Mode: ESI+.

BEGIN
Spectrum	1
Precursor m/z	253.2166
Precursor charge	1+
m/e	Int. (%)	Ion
69.069	100	C5H9+
81.068	5	C6H9+
85.100	31	C6H13+
93.068	11
95.082	29
167.142	18	C11H19O+ (C5H10O lost)
207.010	5
END
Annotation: C16H29O2+; most likely C16H28O2 as [M+H]+. No structure assigned. (p = 0.92). It comes off at 1604 s.
Possible structures for C16H28O2 [M+H]+ (probability): O=C1CCCCC=CCCCCCCCCCO1 0.30; Isoambrettolide, O=C1CCCCCCCC=CCCCCCCO1 0.09; Geranyl 2-ethylbutyrate, CCC(CC)C(=O)OCC=C(C)CCC=C(C)C 0.07; other 0.54

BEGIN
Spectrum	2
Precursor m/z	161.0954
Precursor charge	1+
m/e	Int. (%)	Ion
91.048	2
105.074	16
105.107	2
121.066	15	C8H9O+ (C3H4 lost)
131.049	10	C9H7O+ (C2H6 lost)
143.086	34	C11H11+ (H2O lost)
146.073	61
161.094	100
END
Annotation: Tentative composition C11H13O+. (p = 0.87). It comes off at 1616 s.

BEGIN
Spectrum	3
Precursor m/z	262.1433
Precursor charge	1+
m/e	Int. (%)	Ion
67.944	1
133.099	1
161.094	27	C11H13O+
203.129	14
232.106	3
247.125	13
262.142	100	C15H20NO3+ (precursor)
END
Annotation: The ion is C15H20NO3+. This ion alone may not settle the call. (p = 0.96). It comes off at 1618 s.

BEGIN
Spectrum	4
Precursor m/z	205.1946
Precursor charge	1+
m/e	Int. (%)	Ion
57.065	9
67.054	51	C5H7+
79.055	8	C6H7+
81.071	30	C6H9+
93.071	3
95.084	100	C7H11+
109.103	29
123.120	48
149.134	44
177.052	43
END
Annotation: The ion is C15H25+. (p = 1.00). It comes off at 1622 s.

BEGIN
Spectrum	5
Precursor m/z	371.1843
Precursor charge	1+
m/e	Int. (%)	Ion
55.053	5	C4H7+ (piece *C=C(C)C)
69.069	52	C5H9+ (piece *CC=C(C)C)
83.084	5	C6H11+ (piece *CCC=C(C)C)
189.051	8
203.060	5
217.049	10	C12H9O4+
219.067	21	C12H11O4+
231.069	4
233.080	46	C13H13O4+
247.060	75	C13H11O5+
261.076	100	C14H13O5+
263.090	3
273.107	6
275.090	6	C15H15O5+ (C7H12 lost)
289.106	11	C16H17O5+ (piece *C1(C)c2c(O)cc3c(c2OC1C)C(=O)C(C)=C(OC)C3=O)
301.104	12	C17H17O5+ (piece *CC1(C)c2c(O)cc3c(c2OC1C)C(=O)C(C)=C(OC)C3=O)
303.118	3
315.125	12	C18H19O5+ (piece *CCC1(C)c2c(O)cc3c(c2OC1C)C(=O)C(C)=C(OC)C3=O)
END
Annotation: [M+H]+ of Furaquinocin C (C22H26O5); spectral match. COC1=C(C)C(=O)c2c(cc(O)c3c2OC(C)C3(C)CCC=C(C)C)C1=O. It comes off at 1626 s.

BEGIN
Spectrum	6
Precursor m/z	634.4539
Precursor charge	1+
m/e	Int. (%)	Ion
57.067	8
71.082	7
73.063	7	C4H9O+
85.100	100	C6H13+
89.059	89	C4H9O2+
91.054	12	C7H7+
121.060	40
133.084	19	C6H13O3+
134.082	34
134.127	5
135.075	11
135.111	26
165.087	6
177.120	8
247.199	24
291.230	14	C19H31O2+
315.293	9
348.287	9	C22H38NO2+
END
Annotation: The ion is C33H64NO10+. (p = 1.00). It comes off at 1638 s.

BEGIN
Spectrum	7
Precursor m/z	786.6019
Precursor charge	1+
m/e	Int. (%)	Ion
86.097	22	C5H12N+
93.067	5
124.994	5
184.073	100	C5H15NO4P+
392.169	3
404.286	47
404.405	7
END
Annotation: Level 3: PC 36:2 | C44H84NO8P | [M+H]+. It comes off at 1645 s.

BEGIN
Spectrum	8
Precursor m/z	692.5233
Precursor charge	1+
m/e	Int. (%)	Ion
57.069	100	C4H9+
67.052	22
69.072	43
71.086	73	C5H11+
81.068	70	C6H9+
83.085	47	C6H11+
85.102	21	C6H13+
95.085	72	C7H11+
97.098	6
109.099	32	C8H13+
123.116	37	C9H15+
282.037	5
282.281	10	C18H36NO+
283.084	3
296.294	12	C19H38NO+
299.250	9
551.497	64
671.368	16
END
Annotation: Fragments are those of a phosphatidylethanolamine. Mass fits PE 32:0, C37H74NO8P, as [M+H]+. It comes off at 1661 s.

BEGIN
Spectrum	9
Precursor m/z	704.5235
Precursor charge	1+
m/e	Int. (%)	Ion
55.053	20	C4H7+
57.070	35	C4H9+
69.071	100	C5H9+
71.086	25	C5H11+
73.067	29
81.065	28
83.049	10	C5H7O+
83.089	32
85.101	44	C6H13+
88.073	10
95.084	32	C7H11+
97.099	41
109.958	19
135.114	13
243.230	15	C15H31O2+
259.163	14
282.274	10
563.510	18	C33H72O4P+
END
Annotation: The ion is C38H75NO8P+. (p = 0.96). It comes off at 1661 s.

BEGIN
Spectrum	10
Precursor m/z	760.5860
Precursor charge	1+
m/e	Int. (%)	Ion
71.082	11
86.093	26
104.105	3
124.999	15	C2H6O4P+
184.074	100
184.212	3
199.169	20	C12H23O2+
345.172	4
588.107	4
END
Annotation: phosphatidylcholine; PC 34:1; C42H82NO8P; [M+H]+. Sum composition; the individual chains are not resolved. It comes off at 1665 s.

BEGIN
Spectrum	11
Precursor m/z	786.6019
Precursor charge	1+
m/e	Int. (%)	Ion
60.078	12
86.096	15	C5H12N+
123.113	3
184.072	100	C5H15NO4P+
185.964	3
231.069	3
243.096	2
275.089	3
276.090	7
288.122	3
299.116	3
409.197	3
564.212	2
END
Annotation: [M+H]+ of PC 36:2, C44H84NO8P (rule-based lipid annotation). It comes off at 1682 s.

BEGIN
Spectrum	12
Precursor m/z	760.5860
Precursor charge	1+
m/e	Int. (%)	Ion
60.082	6	C3H10N+
71.068	14
86.093	29
124.999	13	C2H6O4P+
166.062	3
184.073	100
406.128	3
423.342	4
498.335	4
END
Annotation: phosphatidylcholine; PC 34:1; C42H82NO8P; [M+H]+. It comes off at 1686 s.

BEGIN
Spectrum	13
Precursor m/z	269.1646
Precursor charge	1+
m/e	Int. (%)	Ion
77.037	11	C6H5+
105.070	100	C8H9+
105.907	5
111.046	23
113.082	17
122.092	14
153.119	6
170.102	3
END
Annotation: C17H21N2O+; most likely C17H20N2O as [M+H]+. No structure assigned. (p = 0.94). It comes off at 1703 s.
Possible structures for C17H20N2O [M+H]+ (probability): 1,3-Diphenethylurea, O=C(NCCc1ccccc1)NCCc1ccccc1 0.13; other 0.87

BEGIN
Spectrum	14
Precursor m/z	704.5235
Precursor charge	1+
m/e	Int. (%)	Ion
55.053	40	C4H7+
57.070	100	C4H9+
69.066	24
71.047	23
81.066	23
83.086	81	C6H11+
95.084	43	C7H11+
97.100	43	C7H13+
107.085	27	C8H11+
109.099	41
111.076	34
123.114	68
151.148	28	C11H19+
165.161	40
233.226	25	C17H29+
239.240	21
282.269	26
563.507	75	C36H67O4+
END
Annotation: [M+H]+ of PE 33:1, C38H74NO8P (rule-based lipid annotation). It comes off at 1707 s.

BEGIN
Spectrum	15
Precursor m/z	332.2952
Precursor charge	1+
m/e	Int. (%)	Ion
57.069	28	C4H9+
81.071	16	C6H9+
85.103	3
97.099	6
105.069	100	C8H9+
122.095	34	C8H12N+
END
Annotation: C22H38NO+; most likely C22H37NO as [M+H]+. No structure assigned. Class: Fatty Acyls. (p = 0.97). It comes off at 1721 s.
Possible structures for C22H37NO [M+H]+ (probability): phenylethylamide 331, CCCCCCCCCCCCCC(=O)NCCc1ccccc1 0.30; other 0.70

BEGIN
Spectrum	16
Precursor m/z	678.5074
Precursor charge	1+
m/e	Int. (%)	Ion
57.071	100	C4H9+
67.054	35	C5H7+
69.070	7	C5H9+
70.073	8
71.085	5	C5H11+
81.071	13	C6H9+
85.103	16	C6H13+
95.085	15	C7H11+
97.096	25
109.098	18
119.086	18	C9H11+
137.133	4	C10H17+
254.254	15
268.264	7	C17H34NO+
465.271	6
537.463	5	C30H66O5P+
538.613	9
661.440	12
END
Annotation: The ion is C36H73NO8P+. Class: Glycerophospholipids. (p = 1.00). It comes off at 1727 s.

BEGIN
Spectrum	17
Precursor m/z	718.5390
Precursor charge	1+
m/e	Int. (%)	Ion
57.068	15
67.050	14
71.084	49	C5H11+
79.054	15	C6H7+
81.069	29	C6H9+
83.083	24
85.100	14	C6H13+
93.068	10
95.084	100	C7H11+
99.079	29	C6H11O+
107.085	15	C8H11+
109.101	29	C8H13+
135.115	9
137.133	9	C10H17+
151.145	22
237.223	18	C16H29O+
313.283	9
577.523	16	C37H69O4+
END
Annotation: The ion is C39H77NO8P+. Class: Glycerophospholipids. (p = 0.99). It comes off at 1732 s.

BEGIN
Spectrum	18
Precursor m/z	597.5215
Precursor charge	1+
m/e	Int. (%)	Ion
55.017	8	C3H3O+
69.070	21	C5H9+
70.066	66	C4H8N+
93.068	8	C2H9N2O2+
96.044	6	C5H6NO+
97.101	8	C7H13+
113.070	5	C5H9N2O+
115.086	100	C5H11N2O+
116.067	24
123.118	3
194.164	2
226.207	5
281.270	4
305.254	3
306.238	2
323.278	5
END
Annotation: C35H69N2O5+; most likely C35H68N2O5 as [M+H]+. No structure assigned. (p = 0.95). It comes off at 1741 s.
Possible structures for C35H68N2O5 [M+H]+ (probability): CCCCCCCCCCCCCCCC(=O)OC(CCCCCCCCCCC)CC(=O)NC(CCCN)C(=O)O (in silico) 0.17; CCCCCCCCCCCCCCCC(=O)OC(CCCCCC)CCCCCCC(=O)NC(CCCN)C(=O)O 0.13; other 0.70

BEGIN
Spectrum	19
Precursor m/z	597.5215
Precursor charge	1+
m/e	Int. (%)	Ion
69.068	3
70.065	67	C4H8N+
71.048	9	C4H7O+
83.084	33	C6H11+
85.098	5
97.080	3
107.086	8	C8H11+
115.087	100	C5H11N2O+
116.069	28	C5H10NO2+
121.093	8
159.073	3
191.177	16
277.264	7	C18H33N2+
305.252	24
323.251	9
324.256	23
354.298	7	C21H40NO3+
503.450	5	C33H59O3+ (C2H10N2O2 lost)
END
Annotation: C35H69N2O5+; most likely C35H68N2O5 as [M+H]+. No structure assigned. Class: Carboxylic acids and derivatives. (p = 0.95). It comes off at 1766 s.
Possible structures for C35H68N2O5 [M+H]+ (probability): CCCCCCCCCCCCCCCC(=O)OC(CCCCCCCCCCC)CC(=O)NC(CCCN)C(=O)O (in silico) 0.17; CCCCCCCCCCCCCCCC(=O)OC(CCCCCC)CCCCCCC(=O)NC(CCCN)C(=O)O 0.13; other 0.70

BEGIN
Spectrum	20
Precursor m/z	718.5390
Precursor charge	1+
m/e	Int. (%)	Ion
55.054	17	C4H7+
69.071	100	C5H9+
71.085	12	C5H11+
81.068	44	C6H9+
83.087	100	C6H11+
85.100	53	C6H13+
95.085	29	C7H11+
97.098	40
107.084	27	C8H11+
109.099	35
121.104	12
135.113	14
237.205	12
239.223	13
261.255	21	C19H33+
308.279	23
313.266	15
577.542	17
END
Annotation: [M+H]+ of PE 34:1, C39H76NO8P. (p = 0.90). It comes off at 2026 s.

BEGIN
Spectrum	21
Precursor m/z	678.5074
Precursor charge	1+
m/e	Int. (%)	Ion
57.033	10	C3H5O+
57.069	30	C4H9+
69.065	24
71.086	30	C5H11+
71.102	28
81.067	100
83.092	15
85.101	65	C6H13+
86.078	13
95.085	70	C7H11+
109.096	22
111.116	48	C8H15+
123.114	17
207.203	26
228.236	12
268.256	21
313.231	14
537.483	97	C34H65O4+
END
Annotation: PE 31:0, C36H72NO8P, [M+H]+; phosphatidylethanolamine by its class-specific fragments. It comes off at 2027 s.

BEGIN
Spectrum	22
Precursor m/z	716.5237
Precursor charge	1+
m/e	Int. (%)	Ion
57.070	62	C4H9+
67.054	39	C5H7+
69.071	39	C5H9+
71.091	44
81.068	27	C6H9+
83.081	31
85.063	30	C5H9O+
95.081	40
97.097	16
108.117	11
113.090	36
135.114	31
167.143	17	C11H19O+
177.169	21
219.214	22
346.236	14	C21H32NO3+
553.498	43	C38H65O2+
575.507	100	C37H67O4+
END
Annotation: Lipid: PE 34:2 (C39H74NO8P, [M+H]+). It comes off at 2031 s.

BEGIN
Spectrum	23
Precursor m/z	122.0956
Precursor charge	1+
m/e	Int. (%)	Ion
63.922	5
77.037	56	C6H5+ (C2H7N lost)
103.053	18
103.955	61
105.068	100	C8H9+ (NH3 lost)
END
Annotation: The ion is C8H12N+. (p = 1.00). It comes off at 2060 s.

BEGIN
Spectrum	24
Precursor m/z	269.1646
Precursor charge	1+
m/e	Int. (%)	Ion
77.042	15
79.048	2
105.069	100	C8H9+
122.089	16
END
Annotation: C17H21N2O+; most likely C17H20N2O as [M+H]+. No structure assigned. (p = 0.98). It comes off at 2141 s.
Possible structures for C17H20N2O [M+H]+ (probability): 1,3-Diphenethylurea, O=C(NCCc1ccccc1)NCCc1ccccc1 0.13; other 0.87

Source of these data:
Species: Streptomyces sp.
Mass spectrometer: 6530A Q-TOF LC/MS
Run details: strain: KL118A; latitude and longitude as deposited: 18.06 N, 89.48 W
Title: Mexican Actinobacterial Isolates
Tags: Streptomyces, Nocardia, Natural products
